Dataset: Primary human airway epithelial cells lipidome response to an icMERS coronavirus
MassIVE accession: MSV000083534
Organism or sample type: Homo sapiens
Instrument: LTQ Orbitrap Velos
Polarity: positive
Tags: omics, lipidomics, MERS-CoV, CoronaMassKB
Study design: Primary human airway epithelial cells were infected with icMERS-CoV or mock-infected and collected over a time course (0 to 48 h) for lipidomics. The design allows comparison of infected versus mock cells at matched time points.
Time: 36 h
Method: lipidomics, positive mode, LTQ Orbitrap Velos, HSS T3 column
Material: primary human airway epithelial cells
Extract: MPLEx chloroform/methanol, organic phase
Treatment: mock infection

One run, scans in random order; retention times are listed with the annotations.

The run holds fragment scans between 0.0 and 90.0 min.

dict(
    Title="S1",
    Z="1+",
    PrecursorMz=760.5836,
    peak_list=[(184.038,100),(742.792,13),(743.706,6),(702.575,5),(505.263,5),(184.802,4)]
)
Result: The ion is C42H83NO8P+. Likely class: Glycerophospholipids. (p = 0.94). tR 76.7 min.
Fragment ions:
702.575: C40H81NO6P+ loss of C2H2O2

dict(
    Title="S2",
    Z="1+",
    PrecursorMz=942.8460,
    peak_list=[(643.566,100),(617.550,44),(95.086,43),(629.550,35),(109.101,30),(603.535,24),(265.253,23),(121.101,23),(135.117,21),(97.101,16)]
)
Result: Level 3: TG 57:4 | C60H108O6 | [M+NH4]+. tR 72.0 min.
Fragment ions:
95.086: C7H11+
97.101: C7H13+
109.101: C8H13+
121.101: C9H13+
135.117: C10H15+
265.253: C18H33O+
603.535: C39H71O4+
617.550: C40H73O4+
629.550: C41H73O4+
643.566: C42H75O4+

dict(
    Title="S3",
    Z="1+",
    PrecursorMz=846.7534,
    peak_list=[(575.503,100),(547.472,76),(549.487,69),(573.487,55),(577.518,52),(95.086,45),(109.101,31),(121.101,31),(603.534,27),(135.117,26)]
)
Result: triacylglycerol; TG 50:3; C53H96O6; [M+NH4]+. Sum composition; the individual chains are not resolved. tR 70.4 min.
Fragment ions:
95.086: C7H11+
109.101: C8H13+
121.101: C9H13+
135.117: C10H15+
547.472: C35H63O4+
549.487: C35H65O4+
573.487: C37H65O4+
575.503: C37H67O4+
577.518: C37H69O4+
603.534: C39H71O4+

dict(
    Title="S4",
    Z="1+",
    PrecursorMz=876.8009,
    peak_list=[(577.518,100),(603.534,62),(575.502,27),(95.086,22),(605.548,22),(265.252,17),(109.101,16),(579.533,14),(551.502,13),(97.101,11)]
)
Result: Level 3: TG 52:2 | C55H102O6 | [M+NH4]+. tR 71.7 min.
Fragment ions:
95.086: C7H11+
97.101: C7H13+
109.101: C8H13+
265.252: C18H33O+
551.502: C35H67O4+
575.502: C37H67O4+
577.518: C37H69O4+
579.533: C37H71O4+
603.534: C39H71O4+
605.548: C39H73O4+

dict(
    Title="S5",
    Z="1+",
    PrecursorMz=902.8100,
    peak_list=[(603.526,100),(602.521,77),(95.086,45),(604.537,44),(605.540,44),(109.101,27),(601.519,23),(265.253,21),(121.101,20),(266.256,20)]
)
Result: Level 4: C57H108NO6+. tR 70.9 min.
Fragment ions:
95.086: C7H11+
109.101: C8H13+
121.101: C9H13+
265.253: C18H33O+
601.519: C39H69O4+
603.526: C38H69NO4+•
605.540: C38H71NO4+•

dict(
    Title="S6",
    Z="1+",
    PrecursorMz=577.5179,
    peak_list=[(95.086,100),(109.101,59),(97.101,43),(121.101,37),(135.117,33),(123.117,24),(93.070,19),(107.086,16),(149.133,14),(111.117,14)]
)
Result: The ion is C37H69O4+. (p = 1.00). tR 70.5 min.
Fragment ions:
93.070: C7H9+
95.086: C7H11+
97.101: C7H13+
107.086: C8H11+
109.101: C8H13+
111.117: C8H15+
121.101: C9H13+
123.117: C9H15+
135.117: C10H15+
149.133: C11H17+

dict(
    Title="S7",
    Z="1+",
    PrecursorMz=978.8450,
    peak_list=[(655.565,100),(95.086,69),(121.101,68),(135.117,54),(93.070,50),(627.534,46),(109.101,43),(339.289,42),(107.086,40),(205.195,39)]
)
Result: Lipid: TG 60:7 (C63H108O6, [M+NH4]+). tR 71.6 min.
Fragment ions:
93.070: C7H9+
95.086: C7H11+
107.086: C8H11+
109.101: C8H13+
121.101: C9H13+
135.117: C10H15+
205.195: C15H25+
339.289: C21H39O3+
627.534: C41H71O4+
655.565: C43H75O4+

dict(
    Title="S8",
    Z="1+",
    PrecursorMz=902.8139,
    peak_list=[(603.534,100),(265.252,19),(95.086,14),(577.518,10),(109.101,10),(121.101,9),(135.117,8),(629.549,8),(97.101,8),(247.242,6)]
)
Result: Level 3: TG 54:3 | C57H104O6 | [M+NH4]+. tR 72.9 min.
Fragment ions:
95.086: C7H11+
97.101: C7H13+
109.101: C8H13+
121.101: C9H13+
135.117: C10H15+
247.242: C18H31+
265.252: C18H33O+
577.518: C37H69O4+
603.534: C39H71O4+
629.549: C41H73O4+

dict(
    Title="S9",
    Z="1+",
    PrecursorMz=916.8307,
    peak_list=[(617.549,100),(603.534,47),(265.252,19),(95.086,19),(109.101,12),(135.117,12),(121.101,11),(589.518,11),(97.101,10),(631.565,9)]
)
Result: [M+NH4]+ of TG 55:3, C58H106O6 (rule-based lipid annotation). tR 71.9 min.
Fragment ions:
95.086: C7H11+
97.101: C7H13+
109.101: C8H13+
121.101: C9H13+
135.117: C10H15+
265.252: C18H33O+
589.518: C38H69O4+
603.534: C39H71O4+
617.549: C40H73O4+
631.565: C41H75O4+

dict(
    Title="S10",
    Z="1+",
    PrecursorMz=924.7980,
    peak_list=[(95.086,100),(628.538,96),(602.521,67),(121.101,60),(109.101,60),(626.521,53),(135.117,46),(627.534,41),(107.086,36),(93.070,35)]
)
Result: [M+NH4]+ of TG 56:6, C59H102O6 (rule-based lipid annotation). tR 70.5 min.
Fragment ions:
93.070: C7H9+
95.086: C7H11+
107.086: C8H11+
109.101: C8H13+
121.101: C9H13+
135.117: C10H15+
627.534: C41H71O4+

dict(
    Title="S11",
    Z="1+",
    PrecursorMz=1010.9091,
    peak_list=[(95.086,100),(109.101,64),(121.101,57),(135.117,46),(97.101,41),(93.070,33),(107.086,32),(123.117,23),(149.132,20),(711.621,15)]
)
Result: Ion C65H120NO6+, likely [M+NH4]+ of C65H116O6; structure open. (p = 0.92). tR 72.9 min.
Fragment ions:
93.070: C7H9+
95.086: C7H11+
97.101: C7H13+
107.086: C8H11+
109.101: C8H13+
121.101: C9H13+
123.117: C9H15+
135.117: C10H15+
149.132: C11H17+
711.621: C46H81NO4+•

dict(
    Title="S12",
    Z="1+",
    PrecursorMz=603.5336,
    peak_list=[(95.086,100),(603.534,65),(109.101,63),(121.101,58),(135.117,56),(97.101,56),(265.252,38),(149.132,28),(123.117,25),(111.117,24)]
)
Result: The ion is C39H71O4+. Likely class: Glycerolipids. (p = 1.00). tR 70.8 min.
Fragment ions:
95.086: C7H11+
97.101: C7H13+
109.101: C8H13+
111.117: C8H15+
121.101: C9H13+
123.117: C9H15+
135.117: C10H15+
149.132: C11H17+
265.252: C18H33O+
603.534: C39H71O4+ (precursor)

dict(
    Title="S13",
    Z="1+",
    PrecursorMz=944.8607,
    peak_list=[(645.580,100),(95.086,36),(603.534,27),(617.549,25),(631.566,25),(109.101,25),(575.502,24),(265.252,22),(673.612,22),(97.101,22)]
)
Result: Lipid: TG 57:3 (C60H110O6, [M+NH4]+). tR 72.5 min.
Fragment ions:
95.086: C7H11+
97.101: C7H13+
109.101: C8H13+
265.252: C18H33O+
575.502: C37H67O4+
603.534: C39H71O4+
617.549: C40H73O4+
631.566: C41H75O4+
645.580: C42H77O4+
673.612: C44H81O4+

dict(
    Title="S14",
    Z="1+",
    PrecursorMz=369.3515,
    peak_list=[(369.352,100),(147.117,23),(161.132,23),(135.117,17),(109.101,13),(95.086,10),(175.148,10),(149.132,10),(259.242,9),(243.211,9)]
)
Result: The ion is C27H45+. Likely class: Steroids and steroid derivatives. (p = 1.00). tR 71.9 min.
Fragment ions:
95.086: C7H11+
109.101: C8H13+
135.117: C10H15+
147.117: C11H15+
149.132: C11H17+
161.132: C12H17+
175.148: C13H19+
243.211: C18H27+
259.242: C19H31+
369.352: C27H45+ (precursor)

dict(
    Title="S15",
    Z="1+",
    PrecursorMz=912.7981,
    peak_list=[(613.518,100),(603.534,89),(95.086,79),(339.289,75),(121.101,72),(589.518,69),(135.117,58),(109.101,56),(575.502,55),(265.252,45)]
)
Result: Level 3: TG 55:5 | C58H102O6 | [M+NH4]+. Sum composition; the individual chains are not resolved. tR 70.9 min.
Fragment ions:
95.086: C7H11+
109.101: C8H13+
121.101: C9H13+
135.117: C10H15+
265.252: C18H33O+
339.289: C21H39O3+
575.502: C37H67O4+
589.518: C38H69O4+
603.534: C39H71O4+
613.518: C40H69O4+

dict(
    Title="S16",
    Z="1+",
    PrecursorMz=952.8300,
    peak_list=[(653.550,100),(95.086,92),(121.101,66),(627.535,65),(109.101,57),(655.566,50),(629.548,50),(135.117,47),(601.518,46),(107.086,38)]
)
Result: [M+NH4]+ of TG 58:6, C61H106O6 (rule-based lipid annotation). tR 71.2 min.
Fragment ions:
95.086: C7H11+
107.086: C8H11+
109.101: C8H13+
121.101: C9H13+
135.117: C10H15+
601.518: C39H69O4+
627.535: C41H71O4+
629.548: C41H73O4+
653.550: C43H73O4+
655.566: C43H75O4+

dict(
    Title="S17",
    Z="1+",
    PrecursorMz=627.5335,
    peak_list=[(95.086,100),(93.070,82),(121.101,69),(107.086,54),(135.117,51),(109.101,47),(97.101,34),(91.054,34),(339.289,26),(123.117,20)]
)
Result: Ion C41H71O4+, likely [M+H-H2O]+ of C41H72O5; structure open. (p = 0.98). tR 72.3 min.
Fragment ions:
91.054: C7H7+
93.070: C7H9+
95.086: C7H11+
97.101: C7H13+
107.086: C8H11+
109.101: C8H13+
121.101: C9H13+
123.117: C9H15+
135.117: C10H15+
339.289: C21H39O3+

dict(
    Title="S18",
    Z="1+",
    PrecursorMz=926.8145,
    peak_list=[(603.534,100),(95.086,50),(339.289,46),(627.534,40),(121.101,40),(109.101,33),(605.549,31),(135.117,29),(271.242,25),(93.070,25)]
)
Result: Lipid: TG 56:5 (C59H104O6, [M+NH4]+). tR 71.5 min.
Fragment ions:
93.070: C7H9+
95.086: C7H11+
109.101: C8H13+
121.101: C9H13+
135.117: C10H15+
271.242: C20H31+
339.289: C21H39O3+
603.534: C39H71O4+
605.549: C39H73O4+
627.534: C41H71O4+

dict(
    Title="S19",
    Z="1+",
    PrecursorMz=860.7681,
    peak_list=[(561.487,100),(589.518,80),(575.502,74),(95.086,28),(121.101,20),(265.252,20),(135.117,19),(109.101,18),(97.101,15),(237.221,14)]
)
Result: triacylglycerol; TG 51:3; C54H98O6; [M+NH4]+. tR 70.4 min.
Fragment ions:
95.086: C7H11+
97.101: C7H13+
109.101: C8H13+
121.101: C9H13+
135.117: C10H15+
237.221: C16H29O+
265.252: C18H33O+
561.487: C36H65O4+
575.502: C37H67O4+
589.518: C38H69O4+

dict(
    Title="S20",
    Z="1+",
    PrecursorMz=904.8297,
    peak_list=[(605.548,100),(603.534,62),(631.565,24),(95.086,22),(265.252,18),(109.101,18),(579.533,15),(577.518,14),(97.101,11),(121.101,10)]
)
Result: Lipid: TG 54:2 (C57H106O6, [M+NH4]+). Only the total of carbons and double bonds is known. tR 72.5 min.
Fragment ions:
95.086: C7H11+
97.101: C7H13+
109.101: C8H13+
121.101: C9H13+
265.252: C18H33O+
577.518: C37H69O4+
579.533: C37H71O4+
603.534: C39H71O4+
605.548: C39H73O4+
631.565: C41H75O4+

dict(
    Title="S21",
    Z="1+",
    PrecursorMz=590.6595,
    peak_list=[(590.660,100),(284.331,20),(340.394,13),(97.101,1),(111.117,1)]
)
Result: The ion is C41H84N+. (p = 0.94). tR 76.1 min.
Fragment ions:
97.101: C7H13+
111.117: C8H15+
284.331: C19H42N+
340.394: C23H50N+
590.660: C41H84N+ (precursor)
Structure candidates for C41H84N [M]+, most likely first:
[(Z)-docos-13-enyl]-heptadecyl-dimethylazanium, CCCCCCCCC=CCCCCCCCCCCCC[N+](C)(C)CCCCCCCCCCCCCCCCC 0.20
other 0.80

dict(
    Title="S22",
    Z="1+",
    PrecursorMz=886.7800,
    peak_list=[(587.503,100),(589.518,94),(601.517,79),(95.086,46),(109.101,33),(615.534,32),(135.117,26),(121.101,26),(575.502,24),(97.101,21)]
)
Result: Lipid: TG 53:4 (C56H100O6, [M+NH4]+). tR 70.6 min.
Fragment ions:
95.086: C7H11+
97.101: C7H13+
109.101: C8H13+
121.101: C9H13+
135.117: C10H15+
575.502: C37H67O4+
587.503: C38H67O4+
589.518: C38H69O4+
601.517: C39H69O4+
615.534: C40H71O4+

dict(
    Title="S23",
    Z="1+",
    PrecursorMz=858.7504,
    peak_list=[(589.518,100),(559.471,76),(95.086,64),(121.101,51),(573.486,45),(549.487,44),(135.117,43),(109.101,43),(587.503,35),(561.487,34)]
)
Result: Level 3: TG 51:4 | C54H96O6 | [M+NH4]+. tR 70.1 min.
Fragment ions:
95.086: C7H11+
109.101: C8H13+
121.101: C9H13+
135.117: C10H15+
549.487: C35H65O4+
559.471: C36H63O4+
561.487: C36H65O4+
573.486: C37H65O4+
587.503: C38H67O4+
589.518: C38H69O4+

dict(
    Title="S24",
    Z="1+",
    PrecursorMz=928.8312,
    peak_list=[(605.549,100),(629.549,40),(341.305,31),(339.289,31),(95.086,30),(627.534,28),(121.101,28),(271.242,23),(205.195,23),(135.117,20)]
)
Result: Level 3: TG 56:4 | C59H106O6 | [M+NH4]+. tR 72.0 min.
Fragment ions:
95.086: C7H11+
121.101: C9H13+
135.117: C10H15+
205.195: C15H25+
271.242: C20H31+
339.289: C21H39O3+
341.305: C21H41O3+
605.549: C39H73O4+
627.534: C41H71O4+
629.549: C41H73O4+

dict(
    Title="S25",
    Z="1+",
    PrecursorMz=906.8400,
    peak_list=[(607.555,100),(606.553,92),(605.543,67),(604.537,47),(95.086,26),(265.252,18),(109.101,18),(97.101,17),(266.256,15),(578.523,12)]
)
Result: Precursor ion composition C57H112NO6+; no structure assigned. tR 72.2 min.
Fragment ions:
95.086: C7H11+
97.101: C7H13+
109.101: C8H13+
265.252: C18H33O+

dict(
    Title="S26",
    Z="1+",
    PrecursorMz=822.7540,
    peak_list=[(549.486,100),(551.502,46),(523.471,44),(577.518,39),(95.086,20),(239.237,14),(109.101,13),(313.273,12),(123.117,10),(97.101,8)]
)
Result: [M+NH4]+ of TG 48:1, C51H96O6 (rule-based lipid annotation). Only the total of carbons and double bonds is known. tR 70.9 min.
Fragment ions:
95.086: C7H11+
97.101: C7H13+
109.101: C8H13+
123.117: C9H15+
239.237: C16H31O+
313.273: C19H37O3+
523.471: C33H63O4+
549.486: C35H65O4+
551.502: C35H67O4+
577.518: C37H69O4+

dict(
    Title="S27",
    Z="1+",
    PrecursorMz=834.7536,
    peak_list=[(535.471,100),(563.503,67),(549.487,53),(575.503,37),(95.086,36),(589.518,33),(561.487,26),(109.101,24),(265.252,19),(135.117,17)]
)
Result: [M+NH4]+ of TG 49:2, C52H96O6 (rule-based lipid annotation). tR 70.3 min.
Fragment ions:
95.086: C7H11+
109.101: C8H13+
135.117: C10H15+
265.252: C18H33O+
535.471: C34H63O4+
549.487: C35H65O4+
561.487: C36H65O4+
563.503: C36H67O4+
575.503: C37H67O4+
589.518: C38H69O4+

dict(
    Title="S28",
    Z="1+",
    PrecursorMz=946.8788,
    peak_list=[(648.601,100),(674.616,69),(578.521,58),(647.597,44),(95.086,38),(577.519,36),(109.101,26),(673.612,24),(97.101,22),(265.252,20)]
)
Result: triacylglycerol; TG 57:2; C60H112O6; [M+NH4]+. tR 73.1 min.
Fragment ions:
95.086: C7H11+
97.101: C7H13+
109.101: C8H13+
265.252: C18H33O+
577.519: C37H69O4+
647.597: C42H79O4+
673.612: C44H81O4+
674.616: C44H82O4+•
